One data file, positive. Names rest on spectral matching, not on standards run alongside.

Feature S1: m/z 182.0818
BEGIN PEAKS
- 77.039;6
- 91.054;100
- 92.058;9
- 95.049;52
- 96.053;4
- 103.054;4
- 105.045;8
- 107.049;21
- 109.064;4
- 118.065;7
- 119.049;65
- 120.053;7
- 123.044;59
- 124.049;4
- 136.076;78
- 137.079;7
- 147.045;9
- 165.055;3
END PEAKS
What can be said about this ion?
Tyrosine, C9H11NO3, [M+H]+, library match (level 2). SMILES NC(Cc1ccc(O)cc1)C(=O)O. Compound class: Organic acids and derivatives / Carboxylic acids and derivatives. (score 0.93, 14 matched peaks). Retention time: 37 s.
Peak formulas, by exact mass: 77.039 C6H5+ phenyl; 91.054 C7H7+ benzyl/tropylium; 95.049 C6H7O+ from *c1ccc(O)cc1; 103.054 C8H7+ loss of CH5NO3; 107.049 C7H7O+ hydroxybenzyl; 109.064 C7H9O+ from *Cc1ccc(O)cc1; 118.065 C8H8N+ loss of CH2O2 + H2O; 119.049 C8H7O+ loss of CH5NO2; 123.044 C7H7O2+ loss of C2H5NO; 136.076 C8H10NO+ tyrosine immonium; 147.045 C9H7O2+ loss of H2O + NH3; 165.055 C9H9O3+ loss of NH3

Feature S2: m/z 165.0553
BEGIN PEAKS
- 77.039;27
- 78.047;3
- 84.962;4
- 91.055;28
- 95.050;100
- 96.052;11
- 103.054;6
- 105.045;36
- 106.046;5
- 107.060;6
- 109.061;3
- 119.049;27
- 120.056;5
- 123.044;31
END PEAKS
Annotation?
The ion is C9H9O3+. Retention time: 38 s.
Peak formulas, by exact mass: 77.039 C6H5+ loss of C3H4O3; 91.055 C7H7+ loss of C2H2O3; 95.050 C6H7O+ loss of C3H2O2; 103.054 C8H7+ loss of CH2O3; 119.049 C8H7O+ loss of CH2O2; 123.044 C7H7O2+ loss of C2H2O

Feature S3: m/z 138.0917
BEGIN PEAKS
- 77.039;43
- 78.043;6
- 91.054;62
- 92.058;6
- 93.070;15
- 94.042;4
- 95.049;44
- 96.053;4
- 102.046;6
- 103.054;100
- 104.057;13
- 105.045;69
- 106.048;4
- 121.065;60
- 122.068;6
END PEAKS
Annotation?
The ion is C8H12NO+. Likely class: Benzene and substituted derivatives. Retention time: 40 s.
Peak formulas, by exact mass: 77.039 C6H5+ loss of C2H7NO; 91.054 C7H7+ loss of CH5NO; 93.070 C7H9+ loss of CH3NO; 95.049 C6H7O+ loss of C2H5N; 103.054 C8H7+ loss of H2O + NH3; 121.065 C8H9O+ loss of NH3

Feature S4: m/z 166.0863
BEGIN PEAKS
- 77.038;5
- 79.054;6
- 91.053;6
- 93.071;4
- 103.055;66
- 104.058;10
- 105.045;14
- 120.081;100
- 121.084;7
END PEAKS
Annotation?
[M+H]+, C9H11NO2, NC(Cc1ccccc1)C(=O)O, Phenylalanine [level 2]. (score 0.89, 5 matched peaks). Retention time: 52 s.
Peak formulas, by exact mass: 79.054 C6H7+ from *c1ccccc1; 93.071 C7H9+ from *Cc1ccccc1; 103.055 C8H7+ loss of CH5NO2; 120.081 C8H10N+ phenylalanine immonium

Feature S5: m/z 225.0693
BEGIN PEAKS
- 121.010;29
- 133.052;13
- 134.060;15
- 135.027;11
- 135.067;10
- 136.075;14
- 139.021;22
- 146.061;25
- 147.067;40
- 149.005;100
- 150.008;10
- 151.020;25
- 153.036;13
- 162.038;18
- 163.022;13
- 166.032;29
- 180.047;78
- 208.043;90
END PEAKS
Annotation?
Likely formula C10H12N2O2S ([M+H]+, ion C10H13N2O2S+). Retention time: 94 s.
Peak formulas, by exact mass: 121.010 C7H5S+ loss of C3H8N2O2; 133.052 C8H7NO+•; 134.060 C8H8NO+ loss of C2H5NOS; 135.027 C8H7S+ loss of C2H6N2O2; 136.075 C8H10NO+ loss of C2H3NOS; 139.021 C7H7OS+ loss of C3H6N2O; 146.061 C9H8NO+ loss of CH5NOS; 147.067 C9H9NO+•; 149.005 C8H5OS+ loss of C2H8N2O; 151.020 C8H7OS+ loss of C2H6N2O; 153.036 C8H9OS+ loss of C2H4N2O; 163.022 C9H7OS+ loss of CH6N2O; 166.032 C8H8NOS+ loss of C2H5NO; 180.047 C9H10NOS+ loss of CH3NO; 208.043 C10H10NO2S+ loss of NH3
Possible structures for C10H12N2O2S [M+H]+ (probability): NCCc1cc(O)c2c(c1)SCC(=O)N2 (in silico) (0.06); NCCc1cc(O)c2c(c1)SC(=O)CN2 (in silico) (0.04); NCCc1ccc(O)c2c1SC(C=O)N2 (0.03); NCCc1ccc(O)c2c1SCC(=O)N2 (in silico) (0.03); something else (0.84)

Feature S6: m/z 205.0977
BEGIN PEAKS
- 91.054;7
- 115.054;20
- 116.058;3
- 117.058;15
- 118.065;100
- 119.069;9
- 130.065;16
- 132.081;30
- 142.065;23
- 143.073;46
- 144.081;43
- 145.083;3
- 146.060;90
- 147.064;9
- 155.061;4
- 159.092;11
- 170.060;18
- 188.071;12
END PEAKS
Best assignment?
Tryptophan, C11H12N2O2, [M+H]+, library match (level 2). SMILES NC(Cc1c[nH]c2ccccc12)C(=O)O Stereochemistry is not determined. Class: Organoheterocyclic compounds > Indoles and derivatives. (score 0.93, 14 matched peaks). Retention time: 101 s.
Peak formulas, by exact mass: 91.054 C7H7+ loss of C4H6N2O2; 115.054 C9H7+ loss of C2H6N2O2; 117.058 C8H7N+•; 118.065 C8H8N+ from *c1c[nH]c2ccccc12; 130.065 C9H8N+ indolylmethyl (quinolinium); 132.081 C9H10N+ from *Cc1c[nH]c2ccccc12; 142.065 C10H8N+ loss of CH5NO2; 143.073 C10H9N+•; 146.060 C9H8NO+ loss of C2H5NO; 159.092 C10H11N2+ tryptophan immonium; 170.060 C11H8NO+ loss of H2O + NH3; 188.071 C11H10NO2+ loss of NH3

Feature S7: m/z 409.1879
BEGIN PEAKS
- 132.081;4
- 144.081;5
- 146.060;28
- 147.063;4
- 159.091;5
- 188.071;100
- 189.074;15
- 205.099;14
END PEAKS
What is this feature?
The ion is C22H25N4O4+. Retention time: 107 s.
Peak formulas, by exact mass: 146.060 C9H8NO+; 159.091 C10H11N2+; 188.071 C11H10NO2+
Possible structures for C11H12N2O2 [2M+H]+ (probability): Tryptophan, NC(Cc1c[nH]c2ccccc12)C(=O)O (0.30); something else (0.70)

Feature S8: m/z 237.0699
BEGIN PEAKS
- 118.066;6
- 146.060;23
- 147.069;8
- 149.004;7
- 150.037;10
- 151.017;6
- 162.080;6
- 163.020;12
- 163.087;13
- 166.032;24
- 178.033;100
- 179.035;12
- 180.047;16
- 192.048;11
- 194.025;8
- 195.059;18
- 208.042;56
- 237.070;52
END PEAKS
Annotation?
Likely formula C11H12N2O2S ([M+H]+, ion C11H13N2O2S+). Retention time: 125 s.
Peak formulas, by exact mass: 118.066 C8H8N+ loss of C3H5NO2S; 146.060 C9H8NO+ loss of C2H5NOS; 150.037 C8H8NS+ loss of C3H5NO2; 163.087 C9H11N2O+ loss of C2H2OS; 166.032 C8H8NOS+ loss of C3H5NO; 178.033 C9H8NOS+ loss of C2H5NO; 180.047 C9H10NOS+ loss of C2H3NO; 192.048 C10H10NOS+ loss of CH3NO; 195.059 C9H11N2OS+ loss of C2H2O; 208.042 C10H10NO2S+ loss of CH3N; 237.070 C11H13N2O2S+ (precursor)

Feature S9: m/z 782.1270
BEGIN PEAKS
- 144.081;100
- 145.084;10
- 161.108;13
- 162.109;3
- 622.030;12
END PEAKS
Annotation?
No annotation. Retention time: 126 s.

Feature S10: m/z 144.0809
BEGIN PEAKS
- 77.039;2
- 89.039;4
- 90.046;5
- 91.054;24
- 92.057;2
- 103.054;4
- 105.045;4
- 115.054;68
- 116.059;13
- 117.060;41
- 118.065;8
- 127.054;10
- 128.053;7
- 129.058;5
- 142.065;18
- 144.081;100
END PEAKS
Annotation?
The ion is C10H10N+. Retention time: 134 s.
Peak formulas, by exact mass: 89.039 C7H5+ loss of C3H5N; 91.054 C7H7+ loss of C3H3N; 103.054 C8H7+ loss of C2H3N; 115.054 C9H7+ loss of CH3N; 127.054 C10H7+ loss of NH3

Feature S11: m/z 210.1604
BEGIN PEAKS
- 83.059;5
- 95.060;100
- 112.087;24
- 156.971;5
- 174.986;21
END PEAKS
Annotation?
Likely formula C11H19N3O ([M+H]+, ion C11H20N3O+). Retention time: 170 s.
Peak formulas, by exact mass: 95.060 C5H7N2+ loss of C6H13NO; 112.087 C5H10N3+ loss of C6H10O
Possible structures for C11H19N3O [M+H]+ (probability): histamine-C6:0, CCCCCC(=O)NCCc1ncc[nH]1 (0.30); N-[2-(1H-imidazol-2-yl)ethyl]-4-methylpentanamide, CC(C)CCC(=O)NCCc1ncc[nH]1 (0.08); N-[2-(1H-imidazol-5-yl)ethyl]hexanamide, CCCCCC(=O)NCCc1cnc[nH]1 (0.04); N-[2-(1H-imidazol-2-yl)ethyl]-3-methylpentanamide, CCC(C)CC(=O)NCCc1ncc[nH]1 (0.03); something else (0.55)

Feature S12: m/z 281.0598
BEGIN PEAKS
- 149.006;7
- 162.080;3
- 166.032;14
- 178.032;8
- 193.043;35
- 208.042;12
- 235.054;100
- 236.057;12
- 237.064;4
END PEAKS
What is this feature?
Likely formula C12H12N2O4S ([M+H]+, ion C12H13N2O4S+). Retention time: 175 s.
Peak formulas, by exact mass: 149.006 C8H5OS+ loss of C4H8N2O3; 166.032 C8H8NOS+ loss of C4H5NO3; 178.032 C9H8NOS+ loss of C3H5NO3; 193.043 C9H9N2OS+ loss of C3H4O3; 235.054 C11H11N2O2S+ loss of CH2O2

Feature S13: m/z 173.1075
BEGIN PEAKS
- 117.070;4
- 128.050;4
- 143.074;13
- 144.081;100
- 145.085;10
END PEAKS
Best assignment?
The ion is C11H13N2+. Likely class: Indoles and derivatives. Retention time: 181 s.
Peak formulas, by exact mass: 143.074 C10H9N+•

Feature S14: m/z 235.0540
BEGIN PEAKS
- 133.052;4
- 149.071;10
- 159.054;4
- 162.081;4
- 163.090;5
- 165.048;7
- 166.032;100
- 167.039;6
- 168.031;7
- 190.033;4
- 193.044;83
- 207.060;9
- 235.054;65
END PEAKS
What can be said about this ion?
The ion is C11H11N2O2S+. Retention time: 186 s.
Peak formulas, by exact mass: 149.071 C8H9N2O+ loss of C3H2OS; 165.048 C8H9N2S+ loss of C3H2O2; 166.032 C8H8NOS+ loss of C3H3NO; 190.033 C10H8NOS+ loss of CH3NO; 193.044 C9H9N2OS+ loss of C2H2O; 207.060 C10H11N2OS+ loss of CO; 235.054 C11H11N2O2S+ (precursor)

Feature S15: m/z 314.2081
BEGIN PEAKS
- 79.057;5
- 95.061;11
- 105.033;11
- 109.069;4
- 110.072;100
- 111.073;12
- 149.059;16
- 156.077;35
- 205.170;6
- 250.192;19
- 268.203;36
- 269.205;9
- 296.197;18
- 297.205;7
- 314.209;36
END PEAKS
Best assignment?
The ion is C15H28N3O4+. Retention time: 189 s.
Peak formulas, by exact mass: 95.061 C5H7N2+; 105.033 C7H5O+; 110.072 C5H8N3+; 149.059 C7H7N3O+•; 156.077 C6H10N3O2+ loss of C9H18O2; 205.170 C13H21N2+ loss of C2H7NO4; 250.192 C14H24N3O+ loss of CH2O2 + H2O; 268.203 C14H26N3O2+ loss of CH2O2; 296.197 C15H26N3O3+ loss of H2O; 314.209 C15H28N3O4+ (precursor)

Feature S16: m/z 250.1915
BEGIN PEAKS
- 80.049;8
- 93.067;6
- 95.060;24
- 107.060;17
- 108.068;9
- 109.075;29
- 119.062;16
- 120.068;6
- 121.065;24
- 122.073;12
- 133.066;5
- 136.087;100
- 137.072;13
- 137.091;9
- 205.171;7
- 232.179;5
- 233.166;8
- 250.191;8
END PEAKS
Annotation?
Likely formula C14H23N3O ([M+H]+, ion C14H24N3O+). Retention time: 196 s.
Peak formulas, by exact mass: 80.049 C5H6N+ loss of C9H18N2O; 95.060 C5H7N2+ loss of C9H17NO; 107.060 C6H7N2+ loss of C8H17NO; 109.075 C6H9N2+ loss of C8H15NO; 121.065 C8H9O+ loss of C6H15N3; 122.073 C8H10O+•; 133.066 C9H9O+ loss of C5H15N3; 136.087 C7H10N3+ loss of C7H14O; 137.072 C7H9N2O+ loss of C7H15N; 205.171 C13H21N2+ loss of CH3NO; 233.166 C14H21N2O+ loss of NH3; 250.191 C14H24N3O+ (precursor)

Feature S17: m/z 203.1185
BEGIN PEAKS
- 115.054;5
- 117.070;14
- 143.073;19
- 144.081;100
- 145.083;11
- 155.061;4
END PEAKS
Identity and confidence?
Level 2: N-Acetyltryptamine | C12H14N2O | [M+H]+ | CC(=O)NCCc1c[nH]c2ccccc12. Retention time: 253 s.
Peak formulas, by exact mass: 115.054 C9H7+ loss of C3H8N2O; 117.070 C9H9+ loss of C3H6N2O; 143.073 C10H9N+•; 155.061 C10H7N2+ loss of C2H8O

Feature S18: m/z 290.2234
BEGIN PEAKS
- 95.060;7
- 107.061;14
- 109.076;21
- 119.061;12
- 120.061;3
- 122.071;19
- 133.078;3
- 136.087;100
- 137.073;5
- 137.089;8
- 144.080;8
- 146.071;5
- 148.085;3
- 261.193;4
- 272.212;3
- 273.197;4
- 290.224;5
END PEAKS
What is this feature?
Ion formula probably C17H28N3O+. Retention time: 258 s.
Peak formulas, by exact mass: 95.060 C5H7N2+ loss of C12H21NO; 107.061 C6H7N2+ loss of C11H21NO; 109.076 C6H9N2+ loss of C11H19NO; 119.061 C7H7N2+ loss of C10H21NO; 122.071 C6H8N3+ loss of C11H20O; 136.087 C7H10N3+ loss of C10H18O; 146.071 C8H8N3+ loss of C9H20O; 290.224 C17H28N3O+ (precursor)

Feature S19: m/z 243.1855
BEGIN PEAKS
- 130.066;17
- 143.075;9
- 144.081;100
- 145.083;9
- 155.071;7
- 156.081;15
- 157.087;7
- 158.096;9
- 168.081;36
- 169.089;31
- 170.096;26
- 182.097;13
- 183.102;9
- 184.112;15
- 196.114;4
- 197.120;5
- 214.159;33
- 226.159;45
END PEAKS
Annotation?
Likely formula C16H22N2 ([M+H]+, ion C16H23N2+). Retention time: 278 s.
Peak formulas, by exact mass: 156.081 C11H10N+ loss of C5H13N; 158.096 C11H12N+ loss of C5H11N; 169.089 C12H11N+•; 170.096 C12H12N+ loss of C4H11N; 184.112 C13H14N+ loss of C3H9N; 214.159 C15H20N+ loss of CH3N; 226.159 C16H20N+ loss of NH3
Possible structures for C16H22N2 [M+H]+ (probability): 1-pentyl-2,3,4,9-tetrahydro-1H-pyrido[3,4-b]indole, CCCCCC1NCCc2c1[nH]c1ccccc21 (0.14); CCCCC1(C)NCCc2c1[nH]c1ccccc21 (in silico) (0.05); something else (0.81)

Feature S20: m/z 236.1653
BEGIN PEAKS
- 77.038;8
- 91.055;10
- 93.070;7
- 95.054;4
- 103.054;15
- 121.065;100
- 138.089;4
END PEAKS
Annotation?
The ion is C14H22NO2+. Likely class: Phenols. Retention time: 301 s.
Peak formulas, by exact mass: 77.038 C6H5+ loss of C8H17NO2; 91.055 C7H7+ loss of C7H15NO2; 93.070 C7H9+ loss of C7H13NO2; 103.054 C8H7+ loss of C6H15NO2; 121.065 C8H9O+ loss of C6H13NO

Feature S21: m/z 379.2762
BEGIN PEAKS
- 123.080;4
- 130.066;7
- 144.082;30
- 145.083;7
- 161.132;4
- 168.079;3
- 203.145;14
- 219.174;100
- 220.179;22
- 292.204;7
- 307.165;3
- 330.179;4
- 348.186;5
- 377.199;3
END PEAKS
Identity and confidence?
Likely formula C25H34N2O ([M+H]+, ion C25H35N2O+). Likely class: Indoles and derivatives. Retention time: 355 s.
Peak formulas, by exact mass: 130.066 C9H8N+; 161.132 C12H17+; 219.174 C15H23O+ loss of C10H12N2
Possible structures for C25H34N2O [M+H]+ (probability): CC(C)(C)c1cc(CNCCc2c[nH]c3ccccc23)cc(C(C)(C)C)c1O (in silico) (0.21); something else (0.79)

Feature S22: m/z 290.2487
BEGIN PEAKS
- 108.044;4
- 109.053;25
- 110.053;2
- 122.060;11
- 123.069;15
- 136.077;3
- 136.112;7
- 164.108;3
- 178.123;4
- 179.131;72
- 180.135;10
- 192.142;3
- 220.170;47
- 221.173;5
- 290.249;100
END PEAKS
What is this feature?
Likely formula C19H31NO ([M+H]+, ion C19H32NO+). Retention time: 361 s.
Peak formulas, by exact mass: 108.044 C6H6NO+ loss of C13H26; 109.053 C6H7NO+•; 122.060 C7H8NO+ loss of C12H24; 123.069 C7H9NO+•; 136.112 C9H14N+ loss of C10H18O; 164.108 C10H14NO+ loss of C9H18; 178.123 C11H16NO+ loss of C8H16; 179.131 C11H17NO+•; 220.170 C14H22NO+ loss of C5H10; 290.249 C19H32NO+ (precursor)
Possible structures for C19H31NO [M+H]+ (probability): 4-(2-cyclohexylethoxy)-N-(2,2-dimethylpropyl)aniline, CC(C)(C)CNc1ccc(OCCC2CCCCC2)cc1 (0.10); N-(2-cyclohexylethyl)-4-pentoxyaniline, CCCCCOc1ccc(NCCC2CCCCC2)cc1 (0.06); something else (0.84)

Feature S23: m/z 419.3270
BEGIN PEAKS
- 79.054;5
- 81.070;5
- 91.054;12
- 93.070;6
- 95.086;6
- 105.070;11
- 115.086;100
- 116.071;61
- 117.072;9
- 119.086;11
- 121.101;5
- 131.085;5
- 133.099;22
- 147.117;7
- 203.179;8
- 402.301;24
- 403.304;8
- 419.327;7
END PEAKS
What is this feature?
Likely formula C25H42N2O3 ([M+H]+, ion C25H43N2O3+). Likely class: Carboxylic acids and derivatives. Retention time: 379 s.
Peak formulas, by exact mass: 79.054 C6H7+; 81.070 C6H9+; 91.054 C7H7+; 93.070 C7H9+; 95.086 C7H11+; 105.070 C8H9+; 115.086 C5H11N2O+; 116.071 C5H10NO2+; 119.086 C9H11+; 121.101 C9H13+; 147.117 C11H15+; 203.179 C15H23+; 402.301 C25H40NO3+ loss of NH3; 419.327 C25H43N2O3+ (precursor)

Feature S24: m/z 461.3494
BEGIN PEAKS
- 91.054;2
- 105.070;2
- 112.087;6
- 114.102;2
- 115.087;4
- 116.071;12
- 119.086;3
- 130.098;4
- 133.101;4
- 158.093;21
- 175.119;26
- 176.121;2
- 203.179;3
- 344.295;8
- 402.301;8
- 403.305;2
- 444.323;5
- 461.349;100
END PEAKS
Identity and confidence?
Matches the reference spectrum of FA 20:4 amide of arginine: C26H44N4O3, ion [M+H]+. Retention time: 384 s.
Peak formulas, by exact mass: 91.054 C7H7+; 105.070 C8H9+; 112.087 C5H10N3+; 114.102 C5H12N3+; 115.087 C5H11N2O+; 116.071 C5H10NO2+; 119.086 C9H11+; 130.098 C5H12N3O+; 133.101 C10H13+; 158.093 C6H12N3O2+; 175.119 C6H15N4O2+; 203.179 C15H23+; 344.295 C23H38NO+ loss of C3H7N3O2; 402.301 C25H40NO3+ loss of CH5N3; 444.323 C26H42N3O3+ loss of NH3; 461.349 C26H45N4O3+ (precursor)

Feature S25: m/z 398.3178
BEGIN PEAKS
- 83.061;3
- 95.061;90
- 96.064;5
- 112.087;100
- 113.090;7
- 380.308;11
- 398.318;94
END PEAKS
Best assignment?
The ion is C25H40N3O+. Likely class: Fatty Acyls. Retention time: 388 s.
Peak formulas, by exact mass: 95.061 C5H7N2+; 112.087 C5H10N3+; 398.318 C25H40N3O+ (precursor)

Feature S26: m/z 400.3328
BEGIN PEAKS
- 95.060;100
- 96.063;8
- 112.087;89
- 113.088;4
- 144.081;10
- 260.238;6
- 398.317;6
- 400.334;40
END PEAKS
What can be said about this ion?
Likely formula C25H41N3O ([M+H]+, ion C25H42N3O+). Likely class: Fatty Acyls. Retention time: 402 s.
Peak formulas, by exact mass: 95.060 C5H7N2+; 112.087 C5H10N3+; 260.238 C18H30N+ loss of C7H12N2O; 400.334 C25H42N3O+ (precursor)
Possible structures for C25H41N3O [M+H]+ (probability): histamine-C20:3, CCCCCC=CCC=CCC=CCCCCCCC(=O)NCCc1ncc[nH]1 (0.28); something else (0.72)

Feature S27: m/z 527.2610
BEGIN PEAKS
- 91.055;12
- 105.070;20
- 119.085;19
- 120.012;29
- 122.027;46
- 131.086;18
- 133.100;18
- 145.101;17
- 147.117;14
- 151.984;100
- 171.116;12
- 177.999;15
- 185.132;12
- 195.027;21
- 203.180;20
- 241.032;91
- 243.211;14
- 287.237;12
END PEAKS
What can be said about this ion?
Level 4: C26H42N2O5S2 | [M+H]+. Retention time: 403 s.
Peak formulas, by exact mass: 91.055 C7H7+; 105.070 C8H9+; 119.085 C9H11+; 120.012 C3H6NO2S+; 122.027 C3H8NO2S+; 131.086 C10H11+; 145.101 C11H13+; 147.117 C11H15+; 151.984 C3H6NO2S2+; 171.116 C13H15+; 177.999 C5H8NO2S2+; 185.132 C14H17+; 195.027 C13H7S+; 203.180 C15H23+; 243.211 C18H27+; 287.237 C20H31O+

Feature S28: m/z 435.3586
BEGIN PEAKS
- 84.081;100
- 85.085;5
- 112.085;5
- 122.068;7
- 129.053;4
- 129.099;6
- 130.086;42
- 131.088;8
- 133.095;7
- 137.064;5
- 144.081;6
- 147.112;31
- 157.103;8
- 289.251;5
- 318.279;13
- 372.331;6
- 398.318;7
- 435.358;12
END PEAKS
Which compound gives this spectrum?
Likely formula C26H46N2O3 ([M+H]+, ion C26H47N2O3+). Likely class: Carboxylic acids and derivatives. Retention time: 407 s.
Peak formulas, by exact mass: 84.081 C5H10N+; 130.086 C6H12NO2+; 147.112 C6H15N2O2+; 318.279 C21H36NO+ loss of C5H11NO2; 435.358 C26H47N2O3+ (precursor)

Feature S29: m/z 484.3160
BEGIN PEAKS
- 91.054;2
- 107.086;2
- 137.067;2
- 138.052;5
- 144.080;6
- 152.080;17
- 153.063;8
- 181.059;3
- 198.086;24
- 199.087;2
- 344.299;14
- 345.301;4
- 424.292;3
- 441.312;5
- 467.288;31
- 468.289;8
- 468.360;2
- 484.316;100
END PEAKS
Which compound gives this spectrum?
Likely formula C26H43N3O4 ([M+Na]+, ion C26H43N3NaO4+). Retention time: 432 s.
Peak formulas, by exact mass: 91.054 C7H7+; 107.086 C8H11+; 138.052 C5H9NNaO2+; 152.080 C5H11N3NaO+; 153.063 C5H10N2NaO2+; 181.059 C6H10N2NaO3+; 198.086 C6H13N3NaO3+; 467.288 C26H40N2NaO4+ loss of NH3; 484.316 C26H43N3NaO4+ (precursor)

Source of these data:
Instrument: maXis
Run type: standard
Method: LC-MS/MS positive mode, maXis Q-ToF
Material: synthetic N-acyl amide mixture from C20:4 fatty acid
Study: Synthetic mixtures of acyl amides
Repository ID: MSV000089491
